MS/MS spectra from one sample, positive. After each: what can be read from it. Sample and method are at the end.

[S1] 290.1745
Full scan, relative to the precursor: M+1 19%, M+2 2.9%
peak 290.178 / 19 <C17H24NO3+ precursor>
peak 244.126 / 3
peak 230.912 / 4
peak 227.107 / 4
peak 210.985 / 3
peak 206.084 / 6
peak 202.862 / 3
peak 198.047 / 6
peak 190.080 / 5
peak 183.123 / 11
peak 167.089 / 5
peak 154.125 / 9
peak 150.094 / 4
peak 139.021 / 5
peak 138.091 / 25 <C8H12NO+>
peak 137.060 / 100 <C8H9O2+>
peak 135.988 / 3
peak 132.053 / 4
peak 126.157 / 4
peak 123.043 / 4
peak 122.037 / 19
peak 116.951 / 5
Interpretation: The ion is C17H24NO3+. Confidence 0.95. Retention 5.6 min. Energy setting: 15.

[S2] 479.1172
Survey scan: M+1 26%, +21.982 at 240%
peak 359.151 / 4
peak 327.002 / 2
peak 305.095 / 4
peak 304.089 / 16
peak 303.086 / 100 <C16H15O6+>
peak 292.809 / 3
peak 285.078 / 2
peak 285.072 / 2
peak 180.105 / 3
peak 179.034 / 12 <C9H7O4+>
peak 178.056 / 7
peak 177.054 / 56 <C10H9O3+>
peak 157.022 / 3
peak 154.024 / 2
peak 153.018 / 57 <C7H5O4+>
peak 149.060 / 3
peak 145.029 / 11 <C9H5O2+>
peak 138.062 / 3
peak 137.062 / 3
peak 121.031 / 3
peak 119.087 / 2
peak 117.033 / 6 <C8H5O+>
Interpretation: The ion is C22H23O12+. Confidence 1.00. Retention 4.6 min. Energy setting: 15.

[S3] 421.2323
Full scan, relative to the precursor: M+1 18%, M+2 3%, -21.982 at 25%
peak 421.233 / 100 <C18H39NaO7P+ precursor>
peak 379.443 / 2
peak 364.826 / 1
peak 358.059 / 2
peak 356.440 / 2
peak 341.355 / 1
peak 323.150 / 1
peak 322.146 / 2
peak 322.139 / 2
peak 321.144 / 35 <C12H27NaO6P+>
peak 310.929 / 2
peak 279.119 / 1
peak 277.119 / 1
peak 257.230 / 2
peak 241.182 / 2
peak 223.058 / 2
peak 221.059 / 7
peak 221.052 / 6
peak 185.091 / 1
peak 148.985 / 1
peak 146.981 / 13 <C2H5NaO4P+>
peak 109.068 / 1
Interpretation: C18H39O7P, [M+Na]+: Tri(butoxyethyl)phosphate or an isomer (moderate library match). CCCCOCCOP(=O)(OCCOCCCC)OCCOCCCC. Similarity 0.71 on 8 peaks. Retention 8.6 min. Energy setting: 15.

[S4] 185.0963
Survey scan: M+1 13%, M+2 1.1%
peak 177.162 / 16
peak 174.082 / 7
peak 171.071 / 12
peak 170.074 / 21
peak 169.065 / 94 <C12H9O+ (CH4 lost)>
peak 160.126 / 10
peak 158.022 / 9
peak 155.080 / 17
peak 155.048 / 8
peak 154.075 / 15
peak 153.070 / 10 <C12H9+ (CH4O lost)>
peak 152.062 / 23
peak 145.066 / 14 <C10H9O+ (C3H4 lost)>
peak 142.079 / 15
peak 142.072 / 24
peak 141.070 / 100 <C11H9+ (C2H4O lost)>
peak 139.053 / 11
peak 128.064 / 9
peak 126.046 / 16
peak 115.056 / 36
peak 105.069 / 9 <C8H9+ (C5H4O lost)>
peak 100.958 / 16
Interpretation: The ion is C13H13O+. Confidence 0.95. Retention 7.3 min. Energy setting: 15.

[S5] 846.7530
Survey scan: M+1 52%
peak 846.761 / 14 <C53H100NO6+ precursor>
peak 846.746 / 15 <C53H100NO6+ precursor>
peak 829.707 / 6
peak 602.522 / 10
peak 601.520 / 14 <C39H69O4+>
peak 590.251 / 5
peak 577.515 / 20 <C37H69O4+>
peak 576.513 / 17
peak 576.495 / 11 <C36H66NO4+>
peak 575.504 / 79 <C37H67O4+>
peak 574.491 / 25
peak 574.478 / 7
peak 573.497 / 18
peak 573.485 / 58 <C37H65O4+>
peak 550.495 / 24
peak 549.503 / 13
peak 549.486 / 100 <C35H65O4+>
peak 548.478 / 15
peak 547.477 / 22 <C35H63O4+>
peak 332.396 / 7
peak 163.149 / 5 <C12H19+>
peak 109.103 / 15 <C8H13+>
Interpretation: [M+NH4]+ of TG 50:3, C53H96O6 (rule-based lipid annotation). Sum composition; the individual chains are not resolved. Retention 11.4 min. Energy setting: 15.

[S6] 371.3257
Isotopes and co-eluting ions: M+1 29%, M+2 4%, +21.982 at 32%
peak 269.271 / 11
peak 269.264 / 11
peak 268.263 / 100 <C17H34NO+>
peak 123.118 / 2
Interpretation: The ion is C21H43N2O3+. Confidence 0.99. Retention 7.9 min. Energy setting: 15.

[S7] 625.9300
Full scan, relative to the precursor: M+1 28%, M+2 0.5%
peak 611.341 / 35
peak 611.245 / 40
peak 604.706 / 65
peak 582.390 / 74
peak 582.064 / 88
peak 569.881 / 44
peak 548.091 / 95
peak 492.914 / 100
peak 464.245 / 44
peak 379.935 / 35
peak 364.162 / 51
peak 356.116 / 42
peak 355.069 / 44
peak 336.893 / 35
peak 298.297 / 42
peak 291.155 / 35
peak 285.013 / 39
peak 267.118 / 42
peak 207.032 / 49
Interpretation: Not annotated. Retention 10.3 min. Energy setting: 15.

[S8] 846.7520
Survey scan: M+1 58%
peak 846.754 / 27 <C53H100NO6+ precursor>
peak 831.733 / 6
peak 829.734 / 7 <C53H97O6+ (NH3 lost)>
peak 803.726 / 4
peak 639.808 / 5
peak 618.483 / 4
peak 603.535 / 5 <C39H71O4+>
peak 602.522 / 20
peak 601.523 / 20 <C39H69O4+>
peak 577.512 / 9
peak 576.501 / 30 <C36H66NO4+>
peak 575.505 / 93 <C37H67O4+>
peak 575.494 / 28
peak 574.492 / 45
peak 574.470 / 7
peak 573.482 / 78
peak 550.492 / 38
peak 549.504 / 15
peak 549.485 / 100 <C35H65O4+>
peak 548.479 / 22
peak 547.477 / 16 <C35H63O4+>
peak 547.459 / 15
Interpretation: The ion is C53H100NO6+. Confidence 0.99. Retention 9.6 min. Energy setting: 15.

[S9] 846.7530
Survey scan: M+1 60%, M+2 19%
peak 846.748 / 21 <C53H100NO6+ precursor>
peak 829.733 / 11 <C53H97O6+ (NH3 lost)>
peak 811.711 / 5 <C53H95O5+ (H2O + NH3 lost)>
peak 654.569 / 4 <C39H76NO6+>
peak 602.520 / 8
peak 601.518 / 28 <C39H69O4+>
peak 576.505 / 22
peak 575.500 / 100 <C37H67O4+>
peak 574.487 / 51 <C36H64NO4+>
peak 573.508 / 7 <C34H69O6+>
peak 573.485 / 93 <C37H65O4+>
peak 569.961 / 5
peak 551.494 / 13
peak 550.489 / 30
peak 549.489 / 97 <C35H65O4+>
peak 548.469 / 5 <C34H62NO4+>
peak 547.473 / 42 <C35H63O4+>
peak 339.299 / 7
peak 263.235 / 23 <C18H31O+>
peak 219.211 / 10 <C16H27+>
peak 123.117 / 7 <C9H15+>
peak 109.101 / 5 <C8H13+>
Interpretation: The ion is C53H100NO6+. Confidence 0.99. Retention 9.9 min. Energy setting: 15.

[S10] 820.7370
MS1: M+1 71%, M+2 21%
peak 604.544 / 32
peak 577.523 / 40 <C37H69O4+>
peak 577.513 / 23
peak 576.520 / 24 <C33H70NO6+>
peak 576.508 / 67
peak 575.509 / 65 <C37H67O4+>
peak 575.498 / 57
peak 551.493 / 23
peak 550.487 / 47 <C34H64NO4+>
peak 549.499 / 52
peak 549.488 / 72 <C35H65O4+>
peak 548.471 / 58 <C34H62NO4+>
peak 547.474 / 100 <C35H63O4+>
peak 523.469 / 76 <C33H63O4+>
peak 521.454 / 68 <C33H61O4+>
peak 475.372 / 22
peak 413.704 / 22
peak 380.327 / 28
peak 312.177 / 30
peak 306.734 / 30
peak 237.226 / 21
peak 111.938 / 22
Interpretation: The ion is C51H98NO6+. Confidence 0.95. Retention 12.4 min. Energy setting: 15.

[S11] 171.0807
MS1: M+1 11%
peak 171.080 / 30 <C12H11O+ precursor>
peak 169.065 / 5
peak 154.073 / 6
peak 153.070 / 61 <C12H9+ (H2O lost)>
peak 152.062 / 100
peak 151.054 / 13
peak 150.046 / 7
peak 145.065 / 3
peak 144.058 / 12
peak 144.054 / 4
peak 143.086 / 11 <C11H11+ (CO lost)>
peak 141.071 / 18 <C11H9+ (CH2O lost)>
peak 132.052 / 3
peak 129.070 / 6 <C10H9+ (C2H2O lost)>
peak 129.065 / 15
peak 128.062 / 95
peak 127.109 / 2
peak 127.055 / 30 <C10H7+ (C2H4O lost)>
peak 116.067 / 3
peak 115.055 / 45 <C9H7+ (C3H4O lost)>
peak 107.050 / 2
peak 102.047 / 4
Interpretation: Likely formula C12H10O ([M+H]+, ion C12H11O+). Confidence 0.82. Retention 3.7 min. Energy setting: 15.

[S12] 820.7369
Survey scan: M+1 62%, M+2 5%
peak 812.395 / 14
peak 778.813 / 25
peak 623.604 / 20
peak 604.021 / 19
peak 577.515 / 45 <C37H69O4+>
peak 576.506 / 38
peak 575.501 / 64 <C37H67O4+>
peak 550.494 / 31
peak 549.488 / 43 <C35H65O4+>
peak 549.481 / 76
peak 548.471 / 23
peak 547.477 / 29 <C35H63O4+>
peak 547.466 / 85
peak 524.469 / 19 <C32H62NO4+>
peak 523.470 / 100 <C33H63O4+>
peak 522.459 / 16
peak 521.453 / 75 <C33H61O4+>
peak 495.444 / 19 <C31H59O4+>
peak 483.897 / 22
peak 439.808 / 23
peak 121.098 / 17
peak 109.101 / 14 <C8H13+>
Interpretation: The ion is C51H98NO6+. Confidence 0.94. Retention 10.9 min. Energy setting: 15.

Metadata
Acquired on: Waters SYNAPT G2-S
